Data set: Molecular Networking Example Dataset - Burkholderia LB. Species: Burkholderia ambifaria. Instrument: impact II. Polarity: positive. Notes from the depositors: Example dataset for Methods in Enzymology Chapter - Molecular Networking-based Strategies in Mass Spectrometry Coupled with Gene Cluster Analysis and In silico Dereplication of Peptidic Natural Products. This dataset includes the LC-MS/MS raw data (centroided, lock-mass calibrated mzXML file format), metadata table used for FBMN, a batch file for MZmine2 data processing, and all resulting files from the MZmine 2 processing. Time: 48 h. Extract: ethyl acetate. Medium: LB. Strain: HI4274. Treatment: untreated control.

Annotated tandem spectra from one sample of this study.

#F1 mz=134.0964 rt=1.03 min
(77.0388 | 481)[C6H5+ (C3H7N lost)] (93.0574 | 1545)[C6H7N+•] (106.0651 | 8485)[C7H8N+ (C2H4 lost)] (134.0964 | 9999)[C9H12N+ precursor].
-> Likely formula C9H11N ([M+H]+, ion C9H12N+). Confidence 0.99.
Structure candidates, most likely first: 0.30 1,2,3,4-Tetrahydroquinoline, c1ccc2c(c1)CCCN2 as [M+H]+; 0.19 N-Allylaniline, C=CCNc1ccccc1 as [M+H]+; 0.13 6-ethyl-1,3-dimethyl-4,5-didehydropyridin-1-ium, CCc1c#cc(C)c[n+]1C as [M]+; 0.38 other

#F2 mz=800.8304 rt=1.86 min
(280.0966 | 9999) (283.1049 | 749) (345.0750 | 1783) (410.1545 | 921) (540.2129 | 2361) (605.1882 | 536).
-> No confident match or formula.

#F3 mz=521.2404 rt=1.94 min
(70.0651 | 616)[C4H8N+] (136.0757 | 1359)[C8H10NO+] (155.0816 | 483)[C7H11N2O2+] (261.1234 | 9999)[C14H17N2O3+] (262.1266 | 1333).
-> Composition C28H33N4O6+; not identified further. Class: Carboxylic acids and derivatives. Confidence 1.00.

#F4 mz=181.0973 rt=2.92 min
(70.0651 | 1521)[C4H8N+ (C5H5NO2 lost)] (84.0444 | 542)[C4H6NO+ (C5H7NO lost)] (98.0604 | 270)[C5H8NO+ (C4H5NO lost)] (125.0711 | 4013)[C6H9N2O+ (C3H4O lost)] (181.0970 | 9999)[C9H13N2O2+ precursor].
-> Composition C9H13N2O2+; not identified further. Confidence 0.99.

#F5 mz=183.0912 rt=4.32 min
(115.0539 | 2127)[C9H7+ (C3H4N2 lost)] (142.0647 | 578)[C10H8N+ (C2H3N lost)] (168.0679 | 519)[C11H8N2+•] (183.0913 | 9999)[C12H11N2+ precursor].
-> C12H10N2, seen as [M+H]+; assigned to Harman, Cc1nccc2c1[nH]c1ccccc12. Class: Harmala alkaloids. Confidence 0.92.
Structure candidates for C12H10N2 [M+H]+, most likely first: 0.92 Harman, Cc1nccc2c1[nH]c1ccccc12; 0.08 other

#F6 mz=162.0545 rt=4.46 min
(89.0385 | 1819)[C7H5+ (C2H3NO2 lost)] (92.0494 | 281)[C6H6N+ (C3H2O2 lost)] (116.0493 | 3776)[C8H6N+ (CH2O2 lost)] (144.0442 | 3034)[C9H6NO+ (H2O lost)] (162.0547 | 9999)[C9H8NO2+ precursor].
-> Likely formula C9H7NO2 ([M+H]+, ion C9H8NO2+). Class: Quinolines and derivatives. Confidence 1.00.

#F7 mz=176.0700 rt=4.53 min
(83.0132 | 188)[C4H3O2+ (C6H7N lost)] (103.0538 | 2605)[C8H7+ (C2H3NO2 lost)] (120.0438 | 699)[C7H6NO+ (C3H4O lost)] (130.0647 | 4008)[C9H8N+ (CH2O2 lost)] (176.0703 | 9999)[C10H10NO2+ precursor].
-> Likely formula C10H9NO2 ([M+H]+, ion C10H10NO2+). Confidence 0.95.
Structure candidates for C10H9NO2 [M+H]+, most likely first: 0.32 Indole-3-acetic acid, O=C(O)Cc1c[nH]c2ccccc12; 0.68 other

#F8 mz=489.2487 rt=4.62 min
(70.0647 | 796)[C4H8N+] (120.0802 | 1387)[C8H10N+] (154.0733 | 407) (217.1328 | 436)[C13H17N2O+] (245.1280 | 9999)[C14H17N2O2+] (246.1309 | 1722).
-> Composition C28H33N4O4+; not identified further. Class: Carboxylic acids and derivatives. Confidence 1.00.

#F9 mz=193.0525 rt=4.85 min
(103.0538 | 462)[C8H7+ (C2H3ClN2 lost)] (130.0644 | 8295)[C9H8N+ (CH2ClN lost)] (157.0757 | 9999)[C10H9N2+ (HCl lost)] (193.0518 | 3628)[C10H10ClN2+ precursor].
-> Likely formula C10H9ClN2 ([M+H]+, ion C10H10ClN2+). Confidence 0.99.

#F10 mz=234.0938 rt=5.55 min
(130.0650 | 1361)[C9H8N+ (C4H8OS lost)] (144.0801 | 643)[C10H10N+ (C3H6OS lost)] (158.0595 | 819)[C10H8NO+ (C3H8S lost)] (173.0831 | 2634)[C11H11NO+•] (186.0908 | 9999)[C12H12NO+ (CH4S lost)] (234.0942 | 6948)[C13H16NOS+ precursor].
-> Likely formula C13H15NOS ([M+H]+, ion C13H16NOS+). Class: Quinolines and derivatives. Confidence 0.99.
Structure candidates for C13H15NOS [M+H]+, most likely first: 0.08 CSCCc1cc(=O)c2ccccc2n1C (in silico); 0.04 CSCCc1nc2ccccc2c(O)c1C (in silico); 0.88 other

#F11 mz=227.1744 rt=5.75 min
(72.0441 | 612)[C3H6NO+ (C9H17NO lost)] (86.0960 | 6386)[C5H12N+ (C7H11NO2 lost)] (98.0960 | 461)[C6H12N+ (C6H11NO2 lost)] (114.0907 | 1391)[C6H12NO+ (C6H11NO lost)] (154.1584 | 1892)[C10H20N+ (C2H3NO2 lost)] (182.1534 | 1393)[C11H20NO+ (CH3NO lost)] (199.1801 | 1572)[C11H23N2O+ (CO lost)] (227.1746 | 9999)[C12H23N2O2+ precursor].
-> Composition C12H23N2O2+; not identified further. Class: Carboxylic acids and derivatives. Confidence 1.00.

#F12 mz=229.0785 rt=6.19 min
(122.0832 | 471) (182.0829 | 1815)[C12H10N2+•] (214.0554 | 9999)[C12H10N2S+•] (229.0789 | 9745)[C13H13N2S+ precursor].
-> Likely formula C13H12N2S ([M+H]+, ion C13H13N2S+). Confidence 0.97.
Structure candidates for C13H12N2S [M+H]+, most likely first: 0.41 1-methyl-4-methylthio-beta-carboline, CSc1cnc(C)c2[nH]c3ccccc3c12; 0.03 CSc1ccc2c(c1)[nH]c1c(C)nccc12 (in silico); 0.03 CSc1cc2c([nH]c3ccccc32)c(C)n1 (in silico); 0.53 other

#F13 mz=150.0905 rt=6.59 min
(90.0463 | 493) (105.0694 | 1052)[C8H9+ (CH3NO lost)] (117.0569 | 9999)[C8H7N+•] (132.0803 | 6513)[C9H10N+ (H2O lost)] (150.0911 | 1766)[C9H12NO+ precursor].
-> Likely formula C9H11NO ([M+H]+, ion C9H12NO+). Confidence 0.99.
Structure candidates for C9H11NO [M+H]+, most likely first: 0.36 Cathinone, CC(N)C(=O)c1ccccc1; 0.05 2-amino-1-(4-methylphenyl)ethanone, Cc1ccc(C(=O)CN)cc1; 0.04 2-(methylamino)-1-phenylethanone, CNCC(=O)c1ccccc1; 0.55 other

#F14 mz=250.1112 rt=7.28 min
(134.0457 | 4306)[C5H4N5+ (C6H12S lost)] (165.0225 | 1457)[C6H5N4S+ (C5H11N lost)] (182.0492 | 9999)[C6H8N5S+ (C5H8 lost)] (194.0492 | 910)[C7H8N5S+ (C4H8 lost)] (250.1118 | 7856)[C11H16N5S+ precursor].
-> Likely formula C11H15N5S ([M+H]+, ion C11H16N5S+). Class: Imidazopyrimidines. Confidence 0.98.
Structure candidates for C11H15N5S [M+H]+, most likely first: 0.34 N-(3-methylbut-2-enyl)-2-methylsulfanyl-7H-purin-6-amine, CSc1nc(NCC=C(C)C)c2[nH]cnc2n1; 0.66 other

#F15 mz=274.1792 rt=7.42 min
(144.0804 | 637)[C10H10N+ (C7H14O2 lost)] (173.0832 | 7870)[C11H11NO+•] (174.0889 | 1723) (184.0753 | 1538) (186.0910 | 843)[C12H12NO+ (C5H12O lost)] (198.0911 | 951) (256.1693 | 8315)[C17H22NO+ (H2O lost)] (274.1796 | 9999)[C17H24NO2+ precursor].
-> Likely formula C17H23NO2 ([M+H]+, ion C17H24NO2+). Class: Quinolines and derivatives. Confidence 0.99.
Structure candidates for C17H23NO2 [M+H]+, most likely first: 0.10 Cc1c(CCCCCCCO)[nH]c2ccccc2c1=O (in silico); 0.03 Cc1c(CCCCCC(C)O)[nH]c2ccccc2c1=O (in silico); 0.87 other

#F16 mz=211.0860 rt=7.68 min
(70.0651 | 224) (115.0540 | 258)[C9H7+ (C4H4N2O lost)] (167.0602 | 1117)[C11H7N2+ (C2H4O lost)] (169.0759 | 5473)[C11H9N2+ (C2H2O lost)] (193.0760 | 4699)[C13H9N2+ (H2O lost)] (211.0863 | 9999)[C13H11N2O+ precursor].
-> C13H10N2O, seen as [M+H]+; assigned to 1-acetyl beta carboline, CC(=O)c1nccc2c1[nH]c1ccccc12. Class: Harmala alkaloids. Confidence 0.93.
Structure candidates for C13H10N2O [M+H]+, most likely first: 0.93 1-acetyl beta carboline, CC(=O)c1nccc2c1[nH]c1ccccc12; 0.07 other

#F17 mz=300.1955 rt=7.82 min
(144.0802 | 576)[C10H10N+ (C9H16O2 lost)] (173.0834 | 3396)[C11H11NO+•] (174.0893 | 502) (184.0750 | 1045)[C12H10NO+ (C7H16O lost)] (197.0828 | 3718)[C13H11NO+•] (210.0909 | 1950) (224.1064 | 1721) (282.1851 | 9999)[C19H24NO+ (H2O lost)] (300.1951 | 5239)[C19H26NO2+ precursor].
-> Likely formula C19H25NO2 ([M+H]+, ion C19H26NO2+). Class: Quinolines and derivatives. Confidence 0.95.
Structure candidates for C19H25NO2 [M+H]+, most likely first: 0.06 2-[(E)-1-hydroxynon-2-enyl]-3-methyl-1H-quinolin-4-one, CCCCCCC=CC(O)c1[nH]c2ccccc2c(=O)c1C; 0.06 CCCCCC(O)C=CCc1[nH]c2ccccc2c(=O)c1C (in silico); 0.88 other

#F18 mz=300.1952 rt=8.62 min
(109.1016 | 265)[C8H13+ (C11H13NO2 lost)] (127.1109 | 248)[C8H15O+ (C11H11NO lost)] (174.0908 | 3669)[C11H12NO+ (C8H14O lost)] (186.0907 | 4631)[C12H12NO+ (C7H14O lost)] (300.1949 | 9999)[C19H26NO2+ precursor].
-> Likely formula C19H25NO2 ([M+H]+, ion C19H26NO2+). Class: Quinolines and derivatives. Confidence 0.96.
Structure candidates for C19H25NO2 [M+H]+, most likely first: 0.16 1-hydroxy-3-methyl-2-[(E)-non-2-enyl]quinolin-4-one, CCCCCCC=CCc1c(C)c(=O)c2ccccc2n1O; 0.03 1-methyl-2-(8-oxononyl)quinolin-4-one, CC(=O)CCCCCCCc1cc(=O)c2ccccc2n1C; 0.03 CCCCCCC1OC1Cc1[nH]c2ccccc2c(=O)c1C (in silico); 0.78 other
